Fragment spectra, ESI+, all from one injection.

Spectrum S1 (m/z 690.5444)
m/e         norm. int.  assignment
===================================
118.0889    0.074
120.9291    0.060
121.9039    0.076
135.0998    0.082
184.0746    1.000
185.0766    0.062
193.1107    0.090
223.2463    0.087
227.1990    0.076       C14H27O2+
233.1764    0.065
237.0075    0.101
240.0992    0.058       C8H19NO5P+
252.1200    0.079
311.2605    0.070
362.3328    0.058
377.3249    0.079
382.1592    0.069
391.2592    0.073       C20H40O5P+
397.1992    0.064
410.2743    0.078
413.7941    0.069
415.2430    0.056
433.2489    0.065
443.8556    0.098
450.3611    0.098
499.9411    0.082
503.4006    0.061
527.3342    0.057
550.5169    0.079       C35H68NO3+
551.3287    0.066
577.3846    0.057
598.4465    0.061
674.9432    0.072
687.4390    0.058
688.6562    0.064
690.5499    0.102       C38H77NO7P+ (precursor)
Identity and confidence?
[M+H]+ of PC O-30:1, C38H76NO7P (rule-based lipid annotation). Observed at 11.1 min.

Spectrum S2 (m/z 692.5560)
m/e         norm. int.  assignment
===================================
124.0884    0.052
124.9979    0.046
163.0733    0.051
165.1972    0.036
184.0734    1.000
185.0782    0.099
185.1123    0.063
186.0791    0.063
213.1109    0.037
240.1019    0.042
246.1551    0.038
266.1759    0.053       C15H24NO3+
337.3109    0.033
362.2679    0.043       C22H36NO3+
389.2636    0.046
479.3645    0.040
482.2762    0.043
503.4889    0.035
510.4935    0.055
550.4985    0.049       C31H69NO4P+
577.3567    0.078
581.5322    0.046
646.4128    0.034
689.3794    0.050
689.4102    0.044
689.4965    0.231
689.6725    0.040
690.4245    0.034
690.4985    0.206
692.5480    0.062
What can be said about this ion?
[M+H]+ of PC O-30:0, C38H78NO7P (rule-based lipid annotation). Only the total of carbons and double bonds is known. Observed at 12.8 min.

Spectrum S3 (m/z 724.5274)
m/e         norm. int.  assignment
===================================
91.0557     0.083
97.0667     0.051
119.0896    0.063
120.8393    0.069
121.1040    0.109
129.0491    0.056
129.0691    0.100       C10H9+
135.0834    0.059
147.1208    0.065
165.1640    0.101       C12H21+
177.1214    0.057
184.0732    1.000
185.0771    0.121
204.1759    0.052
223.1538    0.054
243.0897    0.054
248.1446    0.055       C18H18N+
251.0963    0.056
252.0028    0.055
265.2557    0.061
269.2256    0.072       C20H29+
279.2678    0.129       C19H35O+
308.1710    0.056
337.2738    0.252       C21H37O3+
339.2840    0.059
340.2159    0.060
361.2737    0.359       C23H37O3+
362.2749    0.085
364.2573    0.125
365.2672    0.069       C22H37O4+
583.5029    0.070
585.5261    0.145       C39H69O3+
586.5200    0.054       C38H68NO3+
679.5150    0.066
681.4698    0.057
720.5411    0.074
What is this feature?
Best ion formula, uncertain: C41H75NO7P+. Class: Glycerophospholipids. Confidence 0.83. Observed at 11.7 min.

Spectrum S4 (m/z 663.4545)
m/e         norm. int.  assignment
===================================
327.0763    0.030       C18H16O4P+
383.1433    0.052
439.2042    0.321       C26H32O4P+
440.2079    0.076
495.2672    1.000       C30H40O4P+
496.2702    0.411
497.2722    0.060
551.3298    0.737       C34H48O4P+
552.3312    0.375
553.3325    0.059
607.3897    0.525       C38H56O4P+ loss of C4H8
608.3945    0.209
609.3957    0.058
663.4529    0.210       C42H64O4P+ (precursor)
Which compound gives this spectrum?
Level 2: Tris(2,4-di-tert-butylphenyl)phosphate | C42H63O4P | [M+H]+ | CC(C)(C)c1cc(C(C)(C)C)ccc1OP(=O)(Oc1ccc(C(C)(C)C)cc1C(C)(C)C)Oc1ccc(C(C)(C)C)cc1C(C)(C)C. (Organic acids and derivatives > Organic phosphoric acids and derivatives). Observed at 10.8 min.

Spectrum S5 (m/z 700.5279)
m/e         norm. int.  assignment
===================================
82.0712     0.050
86.0994     0.053
97.1035     0.050
107.0903    0.053
109.1043    0.066
111.0826    0.068
111.1160    0.052       C8H15+
121.1027    0.089
123.1168    0.059       C9H15+
124.9967    0.072
133.0947    0.051
149.1305    0.065
150.1382    0.049
164.0115    0.053       C4H7NO4P+
165.1106    0.079
184.0731    0.603
190.1361    0.062
190.1635    0.057
192.1367    0.049
224.0280    0.054
255.2416    0.053
263.2357    0.160       C18H31O+
266.2859    0.076
279.2707    0.115
305.2852    0.071       C21H37O+
337.2750    1.000       C21H37O3+
338.2759    0.259
339.2912    0.218
340.2941    0.131
364.2610    0.268
365.3014    0.050
559.5085    0.221       C37H67O3+
560.5065    0.084
561.5216    0.094       C37H69O3+
563.5389    0.102       C37H71O3+
638.4529    0.059       C36H65NO6P+ loss of C3H10O
What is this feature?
Ion formula C39H75NO7P+; adduct and structure open. Class: Glycerophospholipids. Confidence 1.00. Observed at 13.2 min.

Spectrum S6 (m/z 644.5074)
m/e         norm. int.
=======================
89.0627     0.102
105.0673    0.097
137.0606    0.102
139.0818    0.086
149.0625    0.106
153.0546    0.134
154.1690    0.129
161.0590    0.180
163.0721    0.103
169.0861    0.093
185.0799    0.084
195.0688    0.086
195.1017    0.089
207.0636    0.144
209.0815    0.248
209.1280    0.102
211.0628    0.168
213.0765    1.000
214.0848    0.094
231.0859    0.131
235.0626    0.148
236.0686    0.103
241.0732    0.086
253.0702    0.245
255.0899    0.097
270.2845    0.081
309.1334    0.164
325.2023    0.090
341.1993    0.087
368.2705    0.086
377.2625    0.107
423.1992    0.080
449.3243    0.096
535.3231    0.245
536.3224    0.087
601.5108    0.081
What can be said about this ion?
No confident match or formula. Observed at 11.5 min.

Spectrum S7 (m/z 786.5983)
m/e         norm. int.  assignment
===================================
86.0955     0.030
111.0845    0.030
113.9309    0.034
145.1024    0.035
146.9805    0.101
146.9971    0.031
184.0740    1.000
185.0767    0.149
185.1095    0.037
217.0844    0.035
235.0911    0.031
261.0795    0.041
279.0880    0.117
297.0965    0.113
298.1032    0.042       C10H21NO7P+
353.1562    0.032
365.2931    0.033
562.8173    0.030
599.4970    0.059
600.4924    0.037
603.5334    0.032
618.4201    0.037
723.4173    0.043
749.5149    0.036
782.5587    0.132
783.5704    0.074
786.5909    0.098       C44H85NO8P+ (precursor)
Annotation?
Ion formula C44H85NO8P+; adduct and structure open. Class: Glycerophospholipids. Confidence 0.99. Observed at 13.0 min.

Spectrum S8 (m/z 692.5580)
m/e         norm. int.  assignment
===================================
166.0900    0.094
183.1378    0.093       C11H19O2+
184.0733    1.000
185.0771    0.149
198.0754    0.062       C9H12NO4+
248.1331    0.089
283.1096    0.037
299.2644    0.043
309.2745    0.058
313.1248    0.062
339.2375    0.055
349.1614    0.059
355.2796    0.063
378.2706    0.055
393.7354    0.094
418.3629    0.034
420.2556    0.091
464.4496    0.063
482.3502    0.077
499.5490    0.084
509.5326    0.071
511.5673    0.074
541.6018    0.044
549.4062    0.063
550.5157    0.047       C35H68NO3+
555.4894    0.056       C34H68O3P+
601.4834    0.035
616.5432    0.074       C36H75NO4P+ loss of C2H4O3
645.5889    0.046
689.5521    0.062
690.5443    0.040
Best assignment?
Lipid: PC O-30:0 (C38H78NO7P, [M+H]+). Sum composition; the individual chains are not resolved. Observed at 12.3 min.

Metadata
Organism listed for the study: Pseudomonas aeruginosa group
Instrument: maXis
Health: cystic fibrosis
Material: sputum (uncultured)
Project: WinCF pH Experiments
Keywords: cystic fibrosis
Repository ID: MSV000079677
